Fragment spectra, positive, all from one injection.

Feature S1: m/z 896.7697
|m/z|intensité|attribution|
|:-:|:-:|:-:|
|896.7684|1.00|C57H102NO6+ (precursor)|
|599.5023|0.76|C39H67O4+|
|879.7432|0.47|C57H99O6+ loss of NH3|
|597.4875|0.23|C39H65O4+|
|601.5179|0.22|C39H69O4+|
|861.7328|0.05|C57H97O5+ loss of H2O + NH3|
|263.2365|0.03||
|337.2726|0.02||
|893.9103|0.02||
|625.5186|0.02||
|573.4847|0.02||
|261.2203|0.02||
|211.0953|0.01||
|525.4683|0.01||
Interpretation: triacylglycerol; TG 54:6; C57H98O6; [M+NH4]+. Retention 10.1 min.

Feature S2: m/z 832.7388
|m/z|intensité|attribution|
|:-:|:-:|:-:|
|832.7385|1.00|C52H98NO6+ (precursor)|
|535.4715|0.17|C34H63O4+|
|561.4875|0.13|C36H65O4+|
|573.4839|0.13||
|575.4978|0.11||
|559.4708|0.11|C36H63O4+|
|533.4547|0.08|C34H61O4+|
|537.4854|0.06|C34H65O4+|
|547.4681|0.06||
|587.5032|0.05|C38H67O4+|
|815.7112|0.04|C52H95O6+ loss of NH3|
|563.5045|0.03|C36H67O4+|
|549.4843|0.02||
|589.5160|0.02|C38H69O4+|
Interpretation: triacylglycerol; TG 49:3; C52H94O6; [M+NH4]+. Retention 10.1 min.

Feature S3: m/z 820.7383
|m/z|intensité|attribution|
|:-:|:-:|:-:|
|547.4699|1.00|C35H63O4+|
|521.4544|0.97|C33H61O4+|
|820.7369|0.92|C51H98NO6+ (precursor)|
|549.4858|0.91|C35H65O4+|
|575.5012|0.81|C37H67O4+|
|523.4703|0.66|C33H63O4+|
|577.5172|0.50|C37H69O4+|
|603.5339|0.33|C39H71O4+|
|803.7104|0.13|C51H95O6+ loss of NH3|
|818.1180|0.05||
|519.4404|0.03||
|265.2521|0.03||
|263.2361|0.03||
|237.2202|0.02||
Interpretation: triacylglycerol; TG 48:2; C51H94O6; [M+NH4]+. Sum composition; the individual chains are not resolved. Retention 10.1 min.

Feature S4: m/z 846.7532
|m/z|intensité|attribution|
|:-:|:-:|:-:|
|575.5006|1.00|C37H67O4+|
|846.7520|0.96|C53H100NO6+ (precursor)|
|547.4696|0.90|C35H63O4+|
|549.4860|0.49|C35H65O4+|
|573.4855|0.36|C37H65O4+|
|601.5165|0.28|C39H69O4+|
|603.5325|0.21|C39H71O4+|
|829.7263|0.19|C53H97O6+ loss of NH3|
|844.0455|0.04||
|237.2199|0.03||
|811.7121|0.03||
|265.2522|0.02||
|263.2362|0.02||
|311.2573|0.02||
Interpretation: Level 3: TG 50:3 | C53H96O6 | [M+NH4]+. Retention 10.2 min.

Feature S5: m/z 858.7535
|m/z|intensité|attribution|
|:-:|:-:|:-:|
|858.7537|1.00|C54H100NO6+ (precursor)|
|561.4872|0.22|C36H65O4+|
|599.5015|0.13|C39H67O4+|
|563.5022|0.11|C36H67O4+|
|841.7283|0.10|C54H97O6+ loss of NH3|
|559.4684|0.09||
|573.4887|0.09|C37H65O4+|
|601.5204|0.07|C39H69O4+|
|585.4828|0.05||
|587.4974|0.05||
|575.5024|0.04|C37H67O4+|
|547.4727|0.01|C35H63O4+|
|823.7134|0.01|C54H95O5+ loss of H2O + NH3|
|571.4750|0.01|C37H63O4+|
Interpretation: Level 3: TG 51:4 | C54H96O6 | [M+NH4]+. Sum composition; the individual chains are not resolved. Retention 10.2 min.

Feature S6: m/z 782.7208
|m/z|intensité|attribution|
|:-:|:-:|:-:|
|782.7224|1.00|C48H96NO6+ (precursor)|
|509.4581|0.45|C32H61O4+|
|537.4907|0.32|C34H65O4+|
|523.4728|0.30|C33H63O4+|
|551.5090|0.12||
|495.4409|0.07|C31H59O4+|
|565.5117|0.06||
|481.4304|0.04||
|579.5358|0.02||
|239.2356|0.01||
|521.7975|0.01||
|535.7607|0.01||
|780.2358|0.01||
|747.6159|0.01||
Interpretation: Lipid: TG 45:0 (C48H92O6, [M+NH4]+). Retention 10.2 min.

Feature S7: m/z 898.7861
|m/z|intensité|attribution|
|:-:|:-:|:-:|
|898.7850|1.00|C57H104NO6+ (precursor)|
|601.5175|0.95|C39H69O4+|
|599.5020|0.87|C39H67O4+|
|881.7581|0.84|C57H101O6+ loss of NH3|
|603.5311|0.31|C39H71O4+|
|863.7493|0.12|C57H99O5+ loss of H2O + NH3|
|263.2372|0.07|C18H31O+|
|575.5043|0.07|C37H67O4+|
|339.2903|0.06|C21H39O3+|
|895.9188|0.06||
|627.5349|0.05|C41H71O4+|
|337.2746|0.05|C21H37O3+|
|261.2216|0.04|C18H29O+|
|265.2528|0.04||
Interpretation: Level 3: TG 54:5 | C57H100O6 | [M+NH4]+. Only the total of carbons and double bonds is known. Retention 10.3 min.

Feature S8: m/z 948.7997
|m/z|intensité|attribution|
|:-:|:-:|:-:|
|948.8013|1.00|C61H106NO6+ (precursor)|
|931.7724|0.11|C61H103O6+ loss of NH3|
|601.5190|0.10|C39H69O4+|
|651.5344|0.08|C43H71O4+|
|649.5160|0.08|C43H69O4+|
|627.5340|0.04|C41H71O4+|
|675.5361|0.04|C45H71O4+|
|575.5039|0.03|C37H67O4+|
|625.5211|0.02|C41H69O4+|
|313.2578|0.02||
|653.5477|0.02|C43H73O4+|
|903.7465|0.01|C59H99O6+ loss of C2H7N|
|339.2821|0.01||
|599.5015|0.01|C39H67O4+|
Interpretation: Lipid: TG 58:8 (C61H102O6, [M+NH4]+). Only the total of carbons and double bonds is known. Retention 10.3 min.

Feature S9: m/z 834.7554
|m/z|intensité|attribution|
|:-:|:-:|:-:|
|834.7542|1.00|C52H100NO6+ (precursor)|
|561.4871|0.29|C36H65O4+|
|575.5029|0.24|C37H67O4+|
|537.4884|0.24|C34H65O4+|
|535.4719|0.17|C34H63O4+|
|563.5023|0.15|C36H67O4+|
|549.4873|0.10|C35H65O4+|
|577.5178|0.09|C37H69O4+|
|589.5151|0.06||
|547.4716|0.04|C35H63O4+|
|817.7260|0.02|C52H97O6+ loss of NH3|
|591.5343|0.01|C38H71O4+|
|551.5035|0.01|C35H67O4+|
|603.5348|0.01|C39H71O4+|
Interpretation: Level 3: TG 49:2 | C52H96O6 | [M+NH4]+. Retention 10.3 min.

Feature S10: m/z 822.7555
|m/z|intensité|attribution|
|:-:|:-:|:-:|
|549.4877|1.00|C35H65O4+|
|523.4719|0.82|C33H63O4+|
|577.5189|0.77|C37H69O4+|
|822.7553|0.66|C51H100NO6+ (precursor)|
|551.5042|0.49|C35H67O4+|
|521.4578|0.10|C33H61O4+|
|805.7292|0.06|C51H97O6+ loss of NH3|
|605.5496|0.05|C39H73O4+|
|820.1315|0.04||
|239.2374|0.03||
|265.2533|0.03||
|211.2059|0.02||
|579.5340|0.02||
|547.7397|0.02||
Interpretation: triacylglycerol; TG 48:1; C51H96O6; [M+NH4]+. Retention 10.4 min.

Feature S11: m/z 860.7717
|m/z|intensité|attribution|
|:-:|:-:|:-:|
|860.7700|1.00|C54H102NO6+ (precursor)|
|563.5031|0.20|C36H67O4+|
|561.4871|0.16|C36H65O4+|
|587.5034|0.13|C38H67O4+|
|575.5031|0.13|C37H67O4+|
|601.5215|0.09|C39H69O4+|
|603.5331|0.05|C39H71O4+|
|843.7399|0.05|C54H99O6+ loss of NH3|
|589.5167|0.04|C38H69O4+|
|573.4893|0.04|C37H65O4+|
|565.5172|0.03|C36H69O4+|
|577.5192|0.02|C37H69O4+|
|547.4747|0.02|C35H63O4+|
|853.7253|0.01||
Interpretation: Lipid: TG 51:3 (C54H98O6, [M+NH4]+). Only the total of carbons and double bonds is known. Retention 10.4 min.

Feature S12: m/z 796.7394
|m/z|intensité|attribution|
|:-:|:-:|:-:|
|796.7318|1.00|C49H98NO6+ (precursor)|
|523.4700|0.77|C33H63O4+|
|551.5040|0.34|C35H67O4+|
|495.4413|0.09|C31H59O4+|
|579.5300|0.07||
|537.4842|0.02||
|239.2354|0.01||
|579.5502|0.01||
Interpretation: Lipid: TG 46:0 (C49H94O6, [M+NH4]+). Retention 10.4 min.

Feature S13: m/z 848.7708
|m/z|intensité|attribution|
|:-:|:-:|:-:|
|575.5012|1.00|C37H67O4+|
|549.4856|0.88|C35H65O4+|
|848.7680|0.70|C53H102NO6+ (precursor)|
|577.5157|0.68|C37H69O4+|
|551.5014|0.63|C35H67O4+|
|603.5330|0.37|C39H71O4+|
|831.7432|0.14|C53H99O6+ loss of NH3|
|547.4711|0.13|C35H63O4+|
|846.0661|0.05||
|313.2732|0.05|C19H37O3+|
|263.2364|0.04|C18H31O+|
|239.2363|0.04|C16H31O+|
|265.2519|0.04||
|813.7299|0.03||
Interpretation: triacylglycerol; TG 50:2; C53H98O6; [M+NH4]+. Retention 10.4 min.

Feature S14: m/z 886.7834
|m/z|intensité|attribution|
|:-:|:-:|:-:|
|886.7856|1.00|C56H104NO6+ (precursor)|
|589.5166|0.21|C38H69O4+|
|587.5008|0.11|C38H67O4+|
|601.5213|0.11|C39H69O4+|
|869.7519|0.09||
|599.5048|0.07|C39H67O4+|
|591.5342|0.06|C38H71O4+|
|879.7462|0.05||
|613.5230|0.05||
|573.4941|0.03||
|627.5419|0.03||
|615.5316|0.02|C40H71O4+|
|575.5031|0.02|C37H67O4+|
|537.4945|0.02||
Interpretation: Level 3: TG 53:4 | C56H100O6 | [M+NH4]+. Retention 10.4 min.

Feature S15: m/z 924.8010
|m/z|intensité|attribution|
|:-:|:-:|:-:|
|924.8007|1.00|C59H106NO6+ (precursor)|
|603.5356|0.29|C39H71O4+|
|625.5189|0.23|C41H69O4+|
|907.7744|0.17|C59H103O6+ loss of NH3|
|651.5338|0.14|C43H71O4+|
|577.5184|0.14|C37H69O4+|
|627.5349|0.05|C41H71O4+|
|623.5019|0.04|C41H67O4+|
|339.2896|0.03|C21H39O3+|
|313.2538|0.03|C22H33O+|
|287.2367|0.03|C20H31O+|
|575.5031|0.03|C37H67O4+|
|269.2251|0.02|C20H29+|
|203.1785|0.01|C15H23+|
Interpretation: Lipid: TG 56:6 (C59H102O6, [M+NH4]+). Retention 10.4 min.

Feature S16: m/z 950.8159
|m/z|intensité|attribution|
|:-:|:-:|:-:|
|950.8166|1.00|C61H108NO6+ (precursor)|
|651.5336|0.15|C43H71O4+|
|933.7886|0.13|C61H105O6+ loss of NH3|
|603.5325|0.12|C39H71O4+|
|653.5485|0.07|C43H73O4+|
|649.5170|0.06|C43H69O4+|
|577.5167|0.04|C37H69O4+|
|677.5485|0.03|C45H73O4+|
|629.5463|0.02||
|601.5201|0.02|C39H69O4+|
|313.2534|0.02|C22H33O+|
|339.2830|0.02||
|575.4996|0.01||
|915.7844|0.01|C61H103O5+ loss of H2O + NH3|
Interpretation: Level 3: TG 58:7 | C61H104O6 | [M+NH4]+. Only the total of carbons and double bonds is known. Retention 10.5 min.

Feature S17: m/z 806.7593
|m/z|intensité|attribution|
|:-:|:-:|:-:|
|806.7552|1.00|C51H100NO5+ (precursor)|
|561.5259|0.72|C37H69O3+|
|533.4875|0.69||
|509.4905|0.42|C33H65O3+|
|563.5412|0.42|C37H71O3+|
|535.5046|0.38||
|789.7338|0.27|C51H97O5+ loss of NH3|
|547.4708|0.25||
|537.5225|0.23|C35H69O3+|
|521.4658|0.12||
|507.4709|0.09||
|523.4611|0.08||
|589.5626|0.07||
|549.4868|0.05|C35H65O4+|
Interpretation: Likely formula C51H96O5 ([M+NH4]+, ion C51H100NO5+). Class: Glycerolipids. Estimated probability 0.96. Retention 10.6 min.

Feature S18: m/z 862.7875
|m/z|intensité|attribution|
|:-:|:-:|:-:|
|862.7844|1.00|C54H104NO6+ (precursor)|
|563.5012|0.29|C36H67O4+|
|589.5187|0.24|C38H69O4+|
|577.5184|0.16|C37H69O4+|
|565.5197|0.12|C36H69O4+|
|575.5021|0.12|C37H67O4+|
|603.5338|0.07|C39H71O4+|
|591.5331|0.05|C38H71O4+|
|549.4866|0.05|C35H65O4+|
|561.4843|0.04|C36H65O4+|
|605.5527|0.02|C39H73O4+|
|617.5475|0.02|C40H73O4+|
|845.7702|0.02||
|551.5048|0.01||
Interpretation: Level 3: TG 51:2 | C54H100O6 | [M+NH4]+. Retention 10.6 min.

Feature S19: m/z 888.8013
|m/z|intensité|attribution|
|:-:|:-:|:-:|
|888.8011|1.00|C56H106NO6+ (precursor)|
|589.5180|0.36|C38H69O4+|
|591.5334|0.24|C38H71O4+|
|601.5167|0.19|C39H69O4+|
|603.5317|0.14|C39H71O4+|
|615.5342|0.09|C40H71O4+|
|575.5028|0.09|C37H67O4+|
|871.7725|0.06|C56H103O6+ loss of NH3|
|587.5030|0.04|C38H67O4+|
|617.5502|0.03|C40H73O4+|
|577.5152|0.02||
|565.5206|0.01||
|853.7610|0.01||
|263.2345|0.01||
Interpretation: triacylglycerol; TG 53:3; C56H102O6; [M+NH4]+. Retention 10.6 min.

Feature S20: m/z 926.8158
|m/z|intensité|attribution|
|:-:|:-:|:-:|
|926.8169|1.00|C59H108NO6+ (precursor)|
|627.5352|0.18|C41H71O4+|
|653.5515|0.17|C43H73O4+|
|605.5497|0.17|C39H73O4+|
|909.7918|0.17|C59H105O6+ loss of NH3|
|577.5192|0.12|C37H69O4+|
|625.5197|0.12|C41H69O4+|
|579.5347|0.06|C37H71O4+|
|603.5331|0.04|C39H71O4+|
|313.2590|0.02||
|315.2665|0.02|C22H35O+|
|287.2360|0.02|C20H31O+|
|339.2903|0.02|C21H39O3+|
|341.3050|0.02|C21H41O3+|
Interpretation: Level 3: TG 56:5 | C59H104O6 | [M+NH4]+. Retention 10.6 min.

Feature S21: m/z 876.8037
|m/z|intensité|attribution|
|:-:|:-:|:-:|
|577.5169|1.00|C37H69O4+|
|603.5325|0.86|C39H71O4+|
|876.7998|0.67|C55H106NO6+ (precursor)|
|575.5020|0.27|C37H67O4+|
|859.7748|0.20|C55H103O6+ loss of NH3|
|579.5276|0.15||
|605.5428|0.14||
|579.0972|0.08||
|265.2521|0.08|C18H33O+|
|578.9086|0.08||
|578.5272|0.06||
|874.0049|0.06||
|579.2754|0.06||
|339.2898|0.04|C21H39O3+|
Interpretation: Level 3: TG 52:2 | C55H102O6 | [M+NH4]+. Retention 10.6 min.

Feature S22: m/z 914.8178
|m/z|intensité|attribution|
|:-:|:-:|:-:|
|914.8154|1.00|C58H108NO6+ (precursor)|
|601.5124|0.21||
|615.5324|0.20|C40H71O4+|
|617.5446|0.18||
|897.7855|0.08|C58H105O6+ loss of NH3|
|591.5361|0.03|C38H71O4+|
|641.5454|0.03||
|627.5321|0.03|C41H71O4+|
|603.5355|0.02|C39H71O4+|
|613.5272|0.02||
|599.5043|0.02|C39H67O4+|
|565.5067|0.01||
|879.7797|0.01|C58H103O5+ loss of H2O + NH3|
|593.5572|0.01||
Interpretation: Lipid: TG 55:4 (C58H104O6, [M+NH4]+). Retention 10.6 min.

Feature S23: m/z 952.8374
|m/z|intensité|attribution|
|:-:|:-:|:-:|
|952.8323|1.00|C61H110NO6+ (precursor)|
|653.5499|0.18|C43H73O4+|
|651.5344|0.14|C43H71O4+|
|935.8036|0.14|C61H107O6+ loss of NH3|
|605.5490|0.14|C39H73O4+|
|603.5326|0.05|C39H71O4+|
|655.5632|0.02|C43H75O4+|
|577.5179|0.02|C37H69O4+|
|631.5655|0.02|C41H75O4+|
|313.2526|0.02|C22H33O+|
|679.5665|0.02|C45H75O4+|
|341.3051|0.01|C21H41O3+|
|339.2906|0.01|C21H39O3+|
|625.5162|0.01|C41H69O4+|
Interpretation: triacylglycerol; TG 58:6; C61H106O6; [M+NH4]+. Retention 10.6 min.

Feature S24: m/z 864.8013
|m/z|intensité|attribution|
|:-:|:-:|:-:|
|591.5333|1.00|C38H71O4+|
|565.5184|0.95|C36H69O4+|
|577.5178|0.76|C37H69O4+|
|563.5035|0.41|C36H67O4+|
|551.5027|0.24|C35H67O4+|
|579.5331|0.19|C37H71O4+|
|605.5483|0.16|C39H73O4+|
|593.5503|0.05|C38H73O4+|
|549.4859|0.03||
|847.7787|0.03||
|619.5656|0.02||
|862.0021|0.02||
Interpretation: [M+NH4]+ of TG 51:1, C54H102O6 (rule-based lipid annotation). Only the total of carbons and double bonds is known. Retention 10.7 min.

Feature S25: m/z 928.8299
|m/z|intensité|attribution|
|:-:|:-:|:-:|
|928.8318|1.00|C59H110NO6+ (precursor)|
|627.5348|0.24|C41H71O4+|
|911.8060|0.16|C59H107O6+ loss of NH3|
|629.5503|0.16|C41H73O4+|
|655.5661|0.15|C43H75O4+|
|579.5338|0.14|C37H71O4+|
|605.5492|0.11|C39H73O4+|
|631.5664|0.05|C41H75O4+|
|601.5157|0.03|C39H69O4+|
|603.5321|0.03|C39H71O4+|
|315.2678|0.02|C22H35O+|
|893.7963|0.02|C59H105O5+ loss of H2O + NH3|
|599.5036|0.02|C39H67O4+|
|577.5203|0.02|C37H69O4+|
Interpretation: Level 3: TG 56:4 | C59H106O6 | [M+NH4]+. Only the total of carbons and double bonds is known. Retention 10.8 min.

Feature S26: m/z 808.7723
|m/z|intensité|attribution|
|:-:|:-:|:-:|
|535.5070|1.00|C35H67O3+|
|808.7740|0.81|C51H102NO5+ (precursor)|
|537.5217|0.65|C35H69O3+|
|563.5401|0.48|C37H71O3+|
|748.5671|0.40||
|509.4968|0.21||
|549.4836|0.21||
|791.7554|0.13||
|565.5551|0.11|C37H73O3+|
|370.3511|0.07||
|551.5109|0.06||
|369.3478|0.05||
|319.1974|0.04||
|791.7136|0.04||
Interpretation: Likely formula C51H98O5 ([M+NH4]+, ion C51H102NO5+). Class: Glycerolipids. Estimated probability 0.96. Retention 10.8 min.

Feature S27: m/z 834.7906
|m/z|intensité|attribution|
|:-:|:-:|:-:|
|561.5252|1.00|C37H69O3+|
|834.7923|0.66|C53H104NO5+ (precursor)|
|537.5250|0.52|C35H69O3+|
|563.5406|0.25|C37H71O3+|
|575.5023|0.21||
|589.5529|0.15|C39H73O3+|
|535.5092|0.13|C35H67O3+|
|817.7619|0.13|C53H101O5+ loss of NH3|
|549.4907|0.05|C35H65O4+|
|577.5161|0.02||
|547.4692|0.02||
|565.5550|0.02||
|551.4982|0.02||
|591.5735|0.01||
Interpretation: Likely formula C53H100O5 ([M+NH4]+, ion C53H104NO5+). Class: Glycerolipids. Estimated probability 1.00. Retention 10.8 min.

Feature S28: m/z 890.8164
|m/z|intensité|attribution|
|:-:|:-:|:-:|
|890.8159|1.00|C56H108NO6+ (precursor)|
|591.5355|0.28|C38H71O4+|
|577.5179|0.20|C37H69O4+|
|617.5506|0.15|C40H73O4+|
|603.5336|0.08|C39H71O4+|
|589.5206|0.06|C38H69O4+|
|593.5494|0.04|C38H73O4+|
|605.5522|0.03|C39H73O4+|
|575.5045|0.02|C37H67O4+|
|619.5660|0.01||
|579.5403|0.01||
|873.8074|0.01||
|855.7902|0.01||
|873.7686|0.01||
Interpretation: triacylglycerol; TG 53:2; C56H104O6; [M+NH4]+. Retention 10.8 min.

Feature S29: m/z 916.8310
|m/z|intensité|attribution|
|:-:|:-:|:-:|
|916.8321|1.00|C58H110NO6+ (precursor)|
|617.5502|0.35|C40H73O4+|
|603.5349|0.24|C39H71O4+|
|619.5604|0.09||
|601.5199|0.06|C39H69O4+|
|615.5361|0.06|C40H71O4+|
|899.8085|0.03|C58H107O6+ loss of NH3|
|629.5483|0.02|C41H73O4+|
|605.5548|0.01||
|643.5656|0.01||
|589.5163|0.01||
|881.7877|0.01||
|591.5366|0.01||
Interpretation: [M+NH4]+ of TG 55:3, C58H106O6 (rule-based lipid annotation). Only the total of carbons and double bonds is known. Retention 10.8 min.

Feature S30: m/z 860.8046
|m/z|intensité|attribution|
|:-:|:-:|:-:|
|587.5406|1.00|C39H71O3+|
|860.8064|0.99|C55H106NO5+ (precursor)|
|563.5399|0.71|C37H71O3+|
|561.5239|0.35|C37H69O3+|
|843.7773|0.30|C55H103O5+ loss of NH3|
|575.5032|0.22|C37H67O4+|
|589.5540|0.17|C39H73O3+|
|601.5205|0.06||
|565.5590|0.04||
|537.5247|0.04||
|577.5204|0.04||
|573.4857|0.02||
|603.5269|0.02||
|602.5300|0.01||
Interpretation: Likely formula C55H102O5 ([M+NH4]+, ion C55H106NO5+). Class: Glycerolipids. Estimated probability 0.99. Retention 10.8 min.

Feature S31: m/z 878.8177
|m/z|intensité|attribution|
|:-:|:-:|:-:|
|878.8163|1.00|C55H108NO6+ (precursor)|
|579.5344|0.80|C37H71O4+|
|577.5192|0.80|C37H69O4+|
|605.5509|0.66|C39H73O4+|
|607.5652|0.03|C39H75O4+|
|861.7902|0.03||
|876.0104|0.02||
|551.5021|0.02||
|265.2517|0.01||
|549.4900|0.01||
|239.2370|0.01||
Interpretation: Level 3: TG 52:1 | C55H104O6 | [M+NH4]+. Retention 10.9 min.

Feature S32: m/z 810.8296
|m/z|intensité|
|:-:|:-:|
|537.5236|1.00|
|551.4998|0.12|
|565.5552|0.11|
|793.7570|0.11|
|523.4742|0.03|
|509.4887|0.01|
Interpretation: Unknown. Retention 10.9 min.

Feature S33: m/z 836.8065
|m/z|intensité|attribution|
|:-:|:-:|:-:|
|563.5384|1.00|C37H71O3+|
|537.5220|0.35|C35H69O3+|
|836.8043|0.33|C53H106NO5+ (precursor)|
|819.7786|0.13|C53H103O5+ loss of NH3|
|577.5183|0.13||
|551.5009|0.06|C35H67O4+|
|591.5677|0.05|C39H75O3+|
|565.5536|0.03||
|549.4843|0.02||
|535.5056|0.01||
Interpretation: Best ion formula, uncertain: C53H106NO5+. Retention 11.0 min.

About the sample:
Sample origin: Homo sapiens
Material: plasma
Title: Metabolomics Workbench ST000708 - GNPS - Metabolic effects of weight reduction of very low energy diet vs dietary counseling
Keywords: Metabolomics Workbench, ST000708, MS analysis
